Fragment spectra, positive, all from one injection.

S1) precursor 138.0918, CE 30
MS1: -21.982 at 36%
138.0918 100 precursor
110.0601 7 C6H8NO+
109.0525 6 C6H7NO+•
103.8745 4
94.8928 4
C8H12NO+; most likely C8H11NO as [M+H]+. No structure assigned. tR 2.6 min.
Possible structures for C8H11NO [M+H]+ (probability): o-phenetidine, CCOc1ccccc1N: 30% | p-phenetidine, CCOc1ccc(N)cc1: 13% | 3-ethoxyaniline, CCOc1cccc(N)c1: 4% | not listed: 53%

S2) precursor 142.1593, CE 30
142.1594 100 precursor
86.0967 70 C5H12N+
96.0527 46
72.0809 12 C4H10N+
Composition C9H20N+; not identified further. tR 2.7 min.

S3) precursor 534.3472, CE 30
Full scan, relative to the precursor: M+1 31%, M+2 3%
463.2891 100 C27H43O4S+
383.3320 63
401.3429 42
481.2989 31 C27H45O5S+
365.3200 17
454.3902 8 C27H52NO4+
145.1021 5 C11H13+
227.1800 5 C17H23+
213.1646 5 C16H21+
241.1959 5 C18H25+
255.2117 3
95.0858 3
199.1492 3
81.0701 3
C27H52NO7S+; most likely C27H48O7S as [M+NH4]+. No structure assigned. Likely class: Steroids and steroid derivatives. tR 2.9 min.
Possible structures for C27H48O7S [M+NH4]+ (probability): CC(CCCC(C)C1CCC2C3C(O)CC4CC(O)CCC4(C)C3CC(O)C12C)COS(=O)(=O)O (in silico): 13% | not listed: 87%

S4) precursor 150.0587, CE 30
86.0602 100 C4H8NO+
90.0375 5 C3H8NS+
C5H12NO2S+; most likely C5H11NO2S as [M+H]+. No structure assigned. tR 3.0 min.

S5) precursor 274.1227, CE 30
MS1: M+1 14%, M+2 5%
61.0400 100
214.0904 29 C10H16NO2S+
158.0275 25 C6H8NO2S+
141.0008 17 C6H5O2S+
256.2640 8
88.0760 7 C4H10NO+
106.0861 6 C4H12NO2+
95.0492 2
Formula C11H19N3O3S ([M+H]+), rings plus double bonds: 4. No structure assigned. tR 3.0 min.

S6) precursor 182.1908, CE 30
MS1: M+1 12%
182.1908 100 precursor
100.1122 10 C6H14N+
83.0857 6 C6H11+
55.0547 1 C4H7+
Composition C12H24N+; not identified further. tR 3.0 min.

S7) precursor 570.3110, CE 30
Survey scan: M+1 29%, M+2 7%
570.3109 100 precursor
412.3217 88 C27H42NO2+
510.2895 67 C27H44NO6S+
255.2114 32 C19H27+
394.3119 25 C27H40NO+
472.3431 19 C29H46NO4+
353.1786 18 C19H29O4S+
365.2846 18 C26H37O+
430.3338 15 C27H44NO3+
454.3323 12
463.2514 11 C26H39O5S+
492.2788 10 C27H42NO5S+
70.0653 9 C4H8N+
161.1327 8 C12H17+
552.3009 6 C29H46NO7S+
121.0649 5 C8H9O+
383.2966 5 C26H39O2+
490.3516 5
161.0962 4 C11H13O+
165.0912 4 C10H13O2+
178.1227 4 C11H16NO+
273.2238 4
100.0758 3
147.1177 2
C29H48NO8S+; most likely C29H47NO8S as [M+H]+. No structure assigned. Likely class: Steroids and steroid derivatives. tR 3.0 min.

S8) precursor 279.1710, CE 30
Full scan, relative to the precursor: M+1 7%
120.0810 100 C8H10N+
132.1021 28 C6H14NO2+
72.0809 13 C4H10N+
149.0242 8 C8H5O3+
279.1713 8 precursor
219.1501 4 C13H19N2O+
C15H23N2O3+; most likely C15H22N2O3 as [M+H]+. No structure assigned. Likely class: Carboxylic acids and derivatives. tR 3.1 min.

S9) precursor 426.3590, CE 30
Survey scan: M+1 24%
85.0286 100 C4H5O2+
426.3583 72 precursor
60.0811 12 C3H10N+
367.2846 3
83.0857 2
Fragments are those of a acylcarnitine. Mass fits CAR 18:1, C25H47NO4, as [M+H]+. tR 3.3 min.

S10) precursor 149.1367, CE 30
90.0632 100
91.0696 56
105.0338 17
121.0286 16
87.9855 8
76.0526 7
Unknown. tR 3.3 min.

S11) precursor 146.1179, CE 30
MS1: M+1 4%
86.0966 100 C5H12N+
87.0442 15 C4H7O2+
121.9660 8
71.8850 6
Composition C7H16NO2+; not identified further. Likely class: Carboxylic acids and derivatives. tR 3.4 min.

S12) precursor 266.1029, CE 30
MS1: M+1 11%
191.0707 100 C11H11O3+
163.0753 4 C10H11O2+
Composition C13H16NO5+; not identified further. tR 3.4 min.

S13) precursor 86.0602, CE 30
86.0603 100 precursor
68.0497 7 C4H6N+
69.0576 6
69.0336 3 C4H5O+
58.0654 3 C3H8N+
69.0701 3
C4H8NO+; most likely C4H7NO as [M+H]+. No structure assigned. tR 3.5 min.
Possible structures for C4H7NO [M+H]+ (probability): cyclopropanecarboxamide, NC(=O)C1CC1: 11% | not listed: 89%

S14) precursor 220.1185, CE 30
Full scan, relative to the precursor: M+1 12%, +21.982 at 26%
90.0552 100 C3H8NO2+
220.1186 52 precursor
202.1078 38 C9H16NO4+
184.0973 26 C9H14NO3+
116.0346 17 C4H6NO3+ (*C(=O)NCCC(=O)O)
124.0760 9 C7H10NO+
72.0446 8 C3H6NO+
103.0758 7 C5H11O2+ (*C(O)C(C)(C)CO)
85.0650 6 C5H9O+
142.0868 6 C7H12NO2+
98.0239 6 C4H4NO2+
95.0493 5 C6H7O+
166.0865 3 C9H12NO2+
57.0702 3 C4H9+
174.1136 3 C8H16NO3+
160.0973 3 C7H14NO3+ (*CNC(=O)C(O)C(C)(C)CO)
87.0806 2 C5H11O+
59.0495 2 C3H7O+
69.0700 2 C5H9+
Putatively pantothenic acid (C9H17NO5, [M+H]+): CC(C)(CO)C(O)C(=O)NCCC(=O)O. Compound class: Organooxygen compounds. tR 3.6 min.

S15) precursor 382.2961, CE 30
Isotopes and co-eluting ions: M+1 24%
382.2964 100 precursor
85.0286 55 C4H5O2+
69.0702 32 C5H9+
60.0812 17 C3H10N+
109.1016 10 C8H13+
123.1172 10 C9H15+
255.1603 4 C14H23O4+
144.1029 3 C7H14NO2+
83.0860 3 C6H11+
167.1544 3
55.0547 2 C4H7+
340.3433 2
362.9200 2
286.1277 2
92.8582 2
Composition C22H40NO4+; not identified further. tR 3.7 min.

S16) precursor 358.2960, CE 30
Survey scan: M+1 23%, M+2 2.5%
85.0286 100 C4H5O2+
358.2961 75 precursor
299.2229 14 C17H31O4+
60.0812 12 C3H10N+
197.1904 6 C13H25O+
71.0856 3
144.1016 3
Lipid: CAR 13:0 (C20H39NO4, [M+H]+). tR 3.7 min.

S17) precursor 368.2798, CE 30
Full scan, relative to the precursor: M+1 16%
85.0286 100 C4H5O2+
368.2806 84 precursor
60.0811 16 C3H10N+
85.9766 3
204.1776 3
144.1019 3
189.1649 3
204.1987 3
91.9994 2
Composition C21H38NO4+; not identified further. Likely class: Fatty Acyls. tR 3.8 min.

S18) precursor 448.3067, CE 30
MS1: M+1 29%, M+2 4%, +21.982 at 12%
309.2583 100 C23H33+
355.2640 65 C24H35O2+
448.3069 55 precursor
337.2534 34 C24H33O+
145.1015 32 C11H13+
430.2959 27 C26H40NO4+
373.2746 20 C24H37O3+
149.1329 14 C11H17+
412.2857 12 C26H38NO3+
319.2426 11 C24H31+
215.1801 9 C16H23+
199.1484 9 C15H19+
213.1644 8 C16H21+
201.1643 8 C15H21+
245.1544 7 C16H21O2+
147.1170 6 C11H15+
227.1798 6 C17H23+
76.0395 6 C2H6NO2+
109.1013 5 C8H13+
161.1326 5 C12H17+
255.1744 5 C18H23O+
107.0859 4 C8H11+
159.1172 4 C12H15+
95.0857 4 C7H11+
81.0700 4 C6H9+
227.1437 4 C16H19O+
121.1016 4
259.1696 4
133.1016 3
163.1486 3
327.2691 3
135.1173 3
209.1333 3
185.1332 3
119.0855 3
241.1954 3
Composition C26H42NO5+; not identified further. Likely class: Steroids and steroid derivatives. tR 3.9 min.

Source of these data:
Organism or sample type: Homo sapiens
Acquired on: Thermo Q Exactive Plus Orbitrap
Sample: material: jejunum lumen supernatant; time: time point 18; method: HILIC, positive mode; factor: Time point 18
Title: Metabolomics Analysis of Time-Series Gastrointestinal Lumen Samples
